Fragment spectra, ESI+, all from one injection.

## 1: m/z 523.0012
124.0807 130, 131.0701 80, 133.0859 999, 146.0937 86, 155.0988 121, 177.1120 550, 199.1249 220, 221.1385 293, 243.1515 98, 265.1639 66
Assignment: Unassigned. Elutes at 266 s.

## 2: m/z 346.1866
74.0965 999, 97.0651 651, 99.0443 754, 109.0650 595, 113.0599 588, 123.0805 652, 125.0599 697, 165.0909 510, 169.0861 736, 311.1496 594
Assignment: The ion is C16H28NO7+. (p = 0.98). Elutes at 267 s.
Assigned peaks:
- 311.1496: C16H23O6+ (H2O + NH3 lost)
- 169.0861: C9H13O3+
- 165.0909: C10H13O2+
- 125.0599: C7H9O2+
- 123.0805: C8H11O+
- 113.0599: C6H9O2+
- 109.0650: C7H9O+
- 99.0443: C5H7O2+
- 97.0651: C6H9O+

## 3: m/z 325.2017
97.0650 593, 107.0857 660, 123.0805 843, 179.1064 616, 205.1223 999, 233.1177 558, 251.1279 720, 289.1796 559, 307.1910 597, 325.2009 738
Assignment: The ion is C18H29O5+. (p = 0.99). Elutes at 267 s.
Assigned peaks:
- 325.2009: C18H29O5+ precursor
- 307.1910: C18H27O4+ (H2O lost)
- 289.1796: C18H25O3+ (2 H2O lost)
- 251.1279: C14H19O4+ (C4H10O lost)
- 205.1223: C13H17O2+
- 179.1064: C11H15O2+
- 123.0805: C8H11O+
- 107.0857: C8H11+
- 97.0650: C6H9O+

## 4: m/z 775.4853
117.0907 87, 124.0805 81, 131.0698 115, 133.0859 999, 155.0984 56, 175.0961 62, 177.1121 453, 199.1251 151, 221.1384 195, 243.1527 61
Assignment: No annotation. Elutes at 266 s.

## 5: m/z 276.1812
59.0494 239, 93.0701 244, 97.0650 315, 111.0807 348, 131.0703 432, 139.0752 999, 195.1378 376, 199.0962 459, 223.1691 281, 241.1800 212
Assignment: Likely formula C13H22O5 ([M+NH4]+, ion C13H26NO5+). (p = 0.94). Elutes at 268 s.
Assigned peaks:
- 199.0962: C10H15O4+ (C3H11NO lost)
- 195.1378: C12H19O2+ (CH7NO3 lost)
- 139.0752: C8H11O2+
- 131.0703: C6H11O3+
- 111.0807: C7H11O+
- 97.0650: C6H9O+
- 93.0701: C7H9+
- 59.0494: C3H7O+

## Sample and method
Study organism: Cyanobacteria
Mass spectrometer: Q Exactive
Preparation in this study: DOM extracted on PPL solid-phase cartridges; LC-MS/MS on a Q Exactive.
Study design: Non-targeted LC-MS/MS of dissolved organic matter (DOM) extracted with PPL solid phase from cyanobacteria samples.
Extract: PPL solid phase extraction
Material: dissolved organic matter PPL extract
Title: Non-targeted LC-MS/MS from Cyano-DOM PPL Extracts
